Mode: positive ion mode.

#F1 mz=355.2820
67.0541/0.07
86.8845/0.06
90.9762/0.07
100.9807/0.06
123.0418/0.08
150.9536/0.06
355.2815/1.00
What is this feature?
No confident match or formula. RT 7.1 min.

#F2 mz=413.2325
67.0692/0.05
88.8738/0.06
95.0855/0.08 "C7H11+"
121.1014/0.10 "C9H13+"
123.0416/0.19
137.0584/0.07
161.1328/0.07 "C12H17+"
163.0392/1.00 "C9H7O3+"
189.1638/0.08 "C14H21+"
191.1790/0.17 "C14H23+"
229.1951/0.06 "C17H25+"
229.8134/0.06
285.9904/0.06
Best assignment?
Ion formula C25H33O5+; adduct and structure open. RT 7.0 min.
Structure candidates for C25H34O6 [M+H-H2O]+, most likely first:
Hongoquercin B, CC(=O)OC1CCC2(C)C3Cc4c(cc(C)c(C(=O)O)c4O)OC3(C)CCC2C1(C)C (0.05)
Stachybotrysin B, CC(=O)OC1CCC2(C)C(CCC(C)C23Cc2c(O)cc(CO)c(C=O)c2O3)C1(C)C (0.05)
something else (0.90)

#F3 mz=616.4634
57.0705/0.16 "C4H9+"
71.0859/0.17 "C5H11+"
85.1014/0.16 "C6H13+"
87.0444/0.07 "C4H7O2+"
89.0600/1.00 "C4H9O2+"
117.0912/0.08 "C6H13O2+"
133.0860/0.48 "C6H13O3+"
177.1122/0.15 "C8H17O4+"
296.8480/0.05
458.2682/0.06
Best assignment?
Ion C30H66NO11+, likely [M+NH4]+ of C30H62O11; structure open. Likely class: Organooxygen compounds. RT 6.2 min.
Structure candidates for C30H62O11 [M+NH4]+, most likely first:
CCCCCCCCCCOCCOCCOCCOCCOCCOCCOCCOCCOCCOCCO (0.46)
something else (0.54)

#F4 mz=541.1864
52.9446/0.04
123.0421/0.08
131.0494/1.00 "C9H7O+"
167.0340/0.53 "C8H7O4+"
228.1803/0.06
271.0969/0.22 "C16H15O4+"
279.7905/0.07
382.8069/0.06
Identity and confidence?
Ion formula C32H29O8+; adduct and structure open. RT 6.1 min.
Structure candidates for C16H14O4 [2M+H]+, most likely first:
5-hydroxy-7-methoxy-2-phenyl-2,3-dihydrochromen-4-one, COc1cc(O)c2c(c1)OC(c1ccccc1)CC2=O (0.16)
Alpinetin, COc1cc(O)cc2c1C(=O)CC(c1ccccc1)O2 (0.13)
1-(2,4-dihydroxy-5-methoxyphenyl)-3-phenylprop-2-en-1-one, COc1cc(C(=O)C=Cc2ccccc2)c(O)cc1O (0.04)
something else (0.67)

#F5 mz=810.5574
57.0705/0.14 "C4H9+"
71.0859/0.42 "C5H11+"
85.1014/0.23 "C6H13+"
87.0442/0.29 "C4H7O2+"
89.0598/1.00 "C4H9O2+"
121.0649/0.10 "C8H9O+"
131.0705/0.08 "C6H11O3+"
133.0861/0.63 "C6H13O3+"
147.0804/0.11 "C10H11O+"
149.0962/0.05 "C10H13O+"
165.0913/0.07 "C10H13O2+"
177.1121/0.17 "C8H17O4+"
247.2053/0.21 "C17H27O+"
291.2319/0.24 "C19H31O2+"
Annotation?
Ion C41H80NO14+, likely [M+NH4]+ of C41H76O14; structure open. Likely class: Phenol ethers. RT 6.7 min.
Structure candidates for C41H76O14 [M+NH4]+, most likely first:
CCCCCCCCCc1ccc(OCCOCCOCCOCCOCCOCCOCCOCCOCCOCCOCCOCCOCCO)cc1 (0.46)
CCCCCCC(C)(C)c1ccc(OCCOCCOCCOCCOCCOCCOCCOCCOCCOCCOCCOCCOCCO)cc1 (0.07)
CCC(C)CCC(CC)c1ccc(OCCOCCOCCOCCOCCOCCOCCOCCOCCOCCOCCOCCOCCO)cc1 (0.05)
CCCCCC(C)(CC)c1ccc(OCCOCCOCCOCCOCCOCCOCCOCCOCCOCCOCCOCCOCCO)cc1 (0.04)
something else (0.38)

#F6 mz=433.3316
69.0703/0.22 "C5H9+"
121.1011/0.15 "C9H13+"
133.1016/0.14 "C10H13+"
145.1013/0.17 "C11H13+"
147.1170/0.24 "C11H15+"
253.1954/0.81
255.2110/0.74 "C19H27+"
271.2056/0.89 "C19H27O+"
273.2220/1.00 "C19H29O+"
274.2238/0.21
289.2164/0.78 "C19H29O2+"
405.1631/0.19
415.3203/0.36 "C27H43O3+"
433.3318/0.26 "precursor"
Annotation?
Ion formula C27H45O4+; adduct and structure open. RT 6.3 min.

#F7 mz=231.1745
119.0858/0.08 "C9H11+"
121.1011/0.10 "C9H13+"
147.1169/0.11 "C11H15+"
149.0964/0.08 "C10H13O+"
157.1013/0.08 "C12H13+"
161.0963/0.42 "C11H13O+"
161.1324/0.06 "C12H17+"
163.1115/0.09 "C11H15O+"
171.1168/0.08 "C13H15+"
175.1119/0.31 "C12H15O+"
189.1272/0.11 "C13H17O+"
203.1792/0.08 "C15H23+"
213.1634/0.23 "C16H21+"
231.1747/1.00 "precursor"
Annotation?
Ion formula C16H23O+; adduct and structure open. May be an in-source fragment. RT 5.8 min.

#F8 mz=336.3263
67.0547/0.41 "C5H7+"
69.0702/0.56 "C5H9+"
81.0702/0.88 "C6H9+"
83.0858/0.70 "C6H11+"
95.0856/1.00 "C7H11+"
97.1013/0.61 "C7H13+"
109.1014/0.60 "C8H13+"
111.1167/0.31 "C8H15+"
121.1011/0.34 "C9H13+"
123.1172/0.38 "C9H15+"
135.1170/0.30 "C10H15+"
301.2885/0.51 "C22H37+"
319.3005/0.71 "C22H39O+"
336.3263/0.66 "precursor"
What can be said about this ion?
Ion C22H42NO+, likely [M+H]+ of C22H41NO; structure open. RT 7.2 min.

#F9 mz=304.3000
58.0657/0.15 "C3H8N+"
60.9246/0.01
90.9767/0.02
91.0544/0.47 "C7H7+"
113.0067/0.01
117.1367/0.02
212.2377/0.25 "C14H30N+"
304.3003/1.00 "precursor"
Best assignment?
Ion formula C21H38N+; adduct and structure open. Likely class: Benzene and substituted derivatives. RT 6.2 min.

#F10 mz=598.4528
53.0717/0.05
57.0341/1.00 "C3H5O+"
59.0497/0.24 "C3H7O+"
59.9599/0.06
99.0806/0.22 "C6H11O+"
101.0961/0.10 "C6H13O+"
115.0755/0.21 "C6H11O2+"
117.0912/0.13 "C6H13O2+"
157.1227/0.49 "C9H17O2+"
182.9566/0.06
204.0504/0.06 "C7H10NO6+"
337.7864/0.07
388.3357/0.06
456.0302/0.08
What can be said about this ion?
Ion C30H64NO10+, likely [M+NH4]+ of C30H60O10; structure open. Likely class: Organooxygen compounds. RT 6.3 min.
Structure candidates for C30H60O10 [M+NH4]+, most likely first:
C=CCOCC(C)OCC(C)OCC(C)OCC(C)OCC(C)OCC(C)OCC(C)OCC(C)OCC(C)O (in silico) (0.18)
C=CCOC(C)COC(C)COC(C)COC(C)COC(C)COC(C)COC(C)COC(C)COC(C)CO (in silico) (0.05)
something else (0.77)

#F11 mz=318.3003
62.0836/0.05
74.0604/0.08 "C3H8NO+"
88.0758/0.07 "C4H10NO+"
90.9771/0.06
122.0815/0.07 "C4H12NO3+"
149.0246/0.05
270.2790/0.38 "C17H36NO+"
318.3011/1.00 "precursor"
What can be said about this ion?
Ion formula C18H40NO3+; adduct and structure open. RT 5.8 min.
Structure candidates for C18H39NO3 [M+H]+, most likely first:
N,N-bis(2-hydroxyethyl)tetradecan-1-amine oxide, CCCCCCCCCCCCCC[N+]([O-])(CCO)CCO (0.27)
something else (0.73)

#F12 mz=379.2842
69.0702/0.23 "C5H9+"
81.0700/0.11 "C6H9+"
85.0650/0.09 "C5H9O+"
93.0702/0.09 "C7H9+"
95.0857/0.11 "C7H11+"
101.0961/0.12 "C6H13O+"
135.0804/0.15 "C9H11O+"
147.1170/0.14 "C11H15+"
165.0908/0.09 "C10H13O2+"
177.1275/0.16 "C12H17O+"
209.1539/0.14 "C13H21O2+"
347.2585/1.00 "C22H35O3+"
348.2615/0.13
379.2841/0.25 "precursor"
What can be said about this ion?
Ion formula C23H39O4+; adduct and structure open. RT 7.3 min.

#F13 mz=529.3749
57.0704/0.15 "C4H9+"
71.0860/0.44 "C5H11+"
85.1013/0.29 "C6H13+"
87.0441/0.15 "C4H7O2+"
89.0598/1.00
121.0648/0.32 "C8H9O+"
123.0420/0.10
133.0861/0.56
147.0804/0.12 "C10H11O+"
165.0912/0.23 "C10H13O2+"
177.1122/0.13
209.1162/0.12
247.2060/0.30 "C17H27O+"
291.2334/0.20
Best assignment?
Ion C29H53O8+, likely [M+H]+ of C29H52O8; structure open. RT 6.8 min.
Structure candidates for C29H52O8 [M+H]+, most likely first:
CCCCCCCCCc1ccc(OCCOCCOCCOCCOCCOCCOCCO)cc1 (0.43)
CCCCCCC(C)(C)c1ccc(OCCOCCOCCOCCOCCOCCOCCO)cc1 (0.05)
CCCCCCCCCc1ccccc1OCCOCCOCCOCCOCCOCCOCCO (0.03)
something else (0.49)

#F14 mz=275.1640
79.0544/0.11 "C6H7+"
81.0700/0.21 "C6H9+"
83.0493/0.11 "C5H7O+"
91.0544/0.22 "C7H7+"
105.0700/0.21 "C8H9+"
107.0859/0.39 "C8H11+"
121.1014/0.11 "C9H13+"
131.0859/0.11 "C10H11+"
133.1014/0.41 "C10H13+"
135.0806/0.49 "C9H11O+"
137.0596/1.00 "C8H9O2+"
163.0754/0.42 "C10H11O2+"
229.1597/0.10 "C16H21O+"
275.1639/0.12 "precursor"
Best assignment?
Ion formula C17H23O3+; adduct and structure open. RT 5.7 min.

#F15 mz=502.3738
57.0705/0.15 "C4H9+"
71.0859/0.33 "C5H11+"
85.1014/0.24 "C6H13+"
89.0598/1.00
121.0649/0.47 "C8H9O+"
133.0860/0.55
147.0802/0.09 "C10H11O+"
165.0912/0.35 "C10H13O2+"
177.1119/0.15
209.1178/0.09 "C12H17O3+"
247.2063/0.16 "C17H27O+"
291.2318/0.25
359.2071/0.34 "C18H31O7+"
485.3486/0.14 "C27H49O7+"
What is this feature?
Ion formula C27H52NO7+; adduct and structure open. Likely class: Benzene and substituted derivatives. RT 6.9 min.

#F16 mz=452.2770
55.0548/0.05 "C4H7+"
57.0704/0.05 "C4H9+"
67.0547/0.08 "C5H7+"
69.0704/0.15 "C5H9+"
81.0701/0.10 "C6H9+"
83.0857/0.10 "C6H11+"
95.0857/0.10 "C7H11+"
97.1017/0.07 "C7H13+"
107.0856/0.08 "C8H11+"
109.1012/0.07 "C8H13+"
135.1168/0.07 "C10H15+"
311.2587/1.00 "C19H35O3+"
312.2630/0.09
324.1480/0.05
Identity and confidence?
[M+H]+ of LPE 16:1, C21H42NO7P (rule-based lipid annotation). RT 5.7 min.

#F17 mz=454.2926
57.0704/0.24 "C4H9+"
71.0859/0.18 "C5H11+"
81.0698/0.08 "C6H9+"
83.0856/0.11 "C6H11+"
85.1014/0.14 "C6H13+"
95.0856/0.17 "C7H11+"
109.1012/0.07 "C8H13+"
123.0418/0.08
155.0102/0.12 "C3H8O5P+"
299.2584/0.13 "C18H35O3+"
300.2612/0.10
313.2738/1.00 "C19H37O3+"
313.3102/0.06 "C20H41O2+"
314.2775/0.10
Annotation?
Level 3: LPE 16:0 | C21H44NO7P | [M+H]+. RT 6.1 min.

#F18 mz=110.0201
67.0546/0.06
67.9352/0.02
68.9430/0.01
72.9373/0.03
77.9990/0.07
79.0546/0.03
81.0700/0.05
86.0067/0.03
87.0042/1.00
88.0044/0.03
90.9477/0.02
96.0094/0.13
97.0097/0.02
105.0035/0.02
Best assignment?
No confident match or formula. RT 6.4 min.

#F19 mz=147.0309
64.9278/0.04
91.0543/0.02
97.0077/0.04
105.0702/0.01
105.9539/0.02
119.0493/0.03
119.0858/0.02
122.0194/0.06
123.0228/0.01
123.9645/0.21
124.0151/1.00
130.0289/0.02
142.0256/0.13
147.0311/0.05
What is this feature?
No annotation. RT 5.3 min.

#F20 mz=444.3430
70.0655/0.45 "C4H8N+"
115.0867/1.00 "C5H11N2O+"
116.0709/0.40 "C5H10NO2+"
116.0900/0.09
127.0868/0.08 "C6H11N2O+"
133.0974/0.33 "C5H13N2O2+"
172.1081/0.16 "C7H14N3O2+"
259.8459/0.05
292.0487/0.05
294.9738/0.05
444.3492/0.31
Best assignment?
Ion C23H46N3O5+, likely [M+H]+ of C23H45N3O5; structure open. Likely class: Carboxylic acids and derivatives. RT 5.4 min.
Structure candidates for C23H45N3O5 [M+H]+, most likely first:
CCCCCCCCCCCCCC(O)CC(=O)NCC(=O)NC(CCCN)C(=O)O (in silico) (0.21)
something else (0.79)

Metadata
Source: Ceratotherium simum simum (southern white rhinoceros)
MS platform: Q Exactive
Method: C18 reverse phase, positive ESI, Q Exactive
Extract: methanol-water (1:1)
Material: feces
Sex: male
Health: healthy
Dataset: SD Zoo - Rhino fecal samples 2019
